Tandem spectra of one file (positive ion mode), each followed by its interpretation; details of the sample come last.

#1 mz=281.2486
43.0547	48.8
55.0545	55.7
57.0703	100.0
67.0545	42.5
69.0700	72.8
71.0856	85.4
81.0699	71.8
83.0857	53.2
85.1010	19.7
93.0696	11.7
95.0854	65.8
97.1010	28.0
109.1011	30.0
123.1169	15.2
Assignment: Composition C18H33O2+; not identified further. Estimated probability 1.00.
Chance of each structure for C18H34O3 [M+H-H2O]+: 10-Oxooctadecanoic acid, CCCCCCCCC(=O)CCCCCCCCC(=O)O 0.30; FA 18:1+1O, CCCCCCCCC1OC1CCCCCCCC(=O)O 0.03; something else 0.67

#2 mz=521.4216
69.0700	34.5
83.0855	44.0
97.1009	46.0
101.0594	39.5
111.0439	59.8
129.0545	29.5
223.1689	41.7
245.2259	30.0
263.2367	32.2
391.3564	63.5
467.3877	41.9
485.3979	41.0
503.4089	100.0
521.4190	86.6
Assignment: Composition C32H57O5+; not identified further. Another ion of the same compound would help confirm this. Estimated probability 0.94.

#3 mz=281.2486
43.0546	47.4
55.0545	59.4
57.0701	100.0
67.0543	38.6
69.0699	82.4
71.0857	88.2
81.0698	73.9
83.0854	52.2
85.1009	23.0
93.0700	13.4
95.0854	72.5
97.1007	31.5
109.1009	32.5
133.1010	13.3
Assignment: Composition C18H33O2+; not identified further. Likely class: Fatty Acyls. Estimated probability 1.00.
Chance of each structure for C18H34O3 [M+H-H2O]+: 10-Oxooctadecanoic acid, CCCCCCCCC(=O)CCCCCCCCC(=O)O 0.30; FA 18:1+1O, CCCCCCCCC1OC1CCCCCCCC(=O)O 0.03; something else 0.67

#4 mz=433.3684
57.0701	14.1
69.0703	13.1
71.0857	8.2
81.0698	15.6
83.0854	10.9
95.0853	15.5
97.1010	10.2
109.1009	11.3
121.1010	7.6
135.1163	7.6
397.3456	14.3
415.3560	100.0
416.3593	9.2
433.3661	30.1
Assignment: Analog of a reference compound (C=C(C)C1CCC2(C)C(CCC3C4(C)CCC(C)(C)C(O)C4CCC32C)C1(C)CCC(=O)O); mass difference -26.0157, -C2H2. That gives C28H48O3 ([M+H]+). The scaffold is a hypothesis.

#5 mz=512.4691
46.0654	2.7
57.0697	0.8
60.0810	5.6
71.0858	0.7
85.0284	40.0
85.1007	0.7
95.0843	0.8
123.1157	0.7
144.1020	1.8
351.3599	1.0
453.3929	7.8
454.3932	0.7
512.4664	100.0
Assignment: Fragments are those of a acylcarnitine. Mass fits CAR 24:0, C31H61NO4, as [M+H]+. The spectrum gives chain length, not branching or attachment site.

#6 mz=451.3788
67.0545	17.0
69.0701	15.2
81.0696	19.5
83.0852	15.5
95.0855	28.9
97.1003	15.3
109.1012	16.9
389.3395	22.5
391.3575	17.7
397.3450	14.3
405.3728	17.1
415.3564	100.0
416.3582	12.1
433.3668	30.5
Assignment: Composition C28H51O4+; not identified further. Estimated probability 0.97.

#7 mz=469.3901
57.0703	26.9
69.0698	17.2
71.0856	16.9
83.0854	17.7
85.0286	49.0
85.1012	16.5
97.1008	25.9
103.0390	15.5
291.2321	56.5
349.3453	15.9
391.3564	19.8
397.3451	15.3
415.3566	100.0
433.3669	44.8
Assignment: Composition C28H53O5+; not identified further. Another ion of the same compound would help confirm this. Estimated probability 0.93.

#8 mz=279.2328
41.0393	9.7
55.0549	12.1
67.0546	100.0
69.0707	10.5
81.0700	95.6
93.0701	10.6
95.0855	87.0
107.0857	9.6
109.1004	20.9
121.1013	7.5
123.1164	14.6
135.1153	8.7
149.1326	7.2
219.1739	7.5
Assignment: Composition C18H31O2+; not identified further. Estimated probability 1.00.

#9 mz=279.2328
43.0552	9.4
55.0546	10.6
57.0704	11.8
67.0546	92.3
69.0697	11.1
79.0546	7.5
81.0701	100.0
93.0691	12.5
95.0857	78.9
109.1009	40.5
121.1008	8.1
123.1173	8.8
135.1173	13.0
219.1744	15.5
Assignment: Composition C18H31O2+; not identified further. Likely class: Fatty Acyls. Estimated probability 1.00.

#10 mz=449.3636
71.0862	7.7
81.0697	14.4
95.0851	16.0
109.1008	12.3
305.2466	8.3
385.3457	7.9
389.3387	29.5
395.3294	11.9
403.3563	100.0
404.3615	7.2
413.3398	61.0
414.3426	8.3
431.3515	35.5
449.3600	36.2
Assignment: Composition C28H49O4+; not identified further. Estimated probability 0.97.

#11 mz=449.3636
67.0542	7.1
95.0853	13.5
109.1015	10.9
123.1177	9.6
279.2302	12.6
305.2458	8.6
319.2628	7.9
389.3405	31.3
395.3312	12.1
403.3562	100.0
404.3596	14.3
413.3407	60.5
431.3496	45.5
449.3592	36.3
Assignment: Composition C28H49O4+; not identified further. Estimated probability 0.94.

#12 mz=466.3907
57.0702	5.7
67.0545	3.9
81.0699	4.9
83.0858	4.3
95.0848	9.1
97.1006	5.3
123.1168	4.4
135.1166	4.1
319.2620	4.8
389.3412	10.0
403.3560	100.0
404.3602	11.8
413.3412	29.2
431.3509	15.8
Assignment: C28H52NO4+; most likely C28H48O4 as [M+NH4]+. No structure assigned. Estimated probability 0.97.

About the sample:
Organism: Homo sapiens
Instrument: 6545 Q-TOF LC/MS
This injection: dose: 30 uL injection
Title: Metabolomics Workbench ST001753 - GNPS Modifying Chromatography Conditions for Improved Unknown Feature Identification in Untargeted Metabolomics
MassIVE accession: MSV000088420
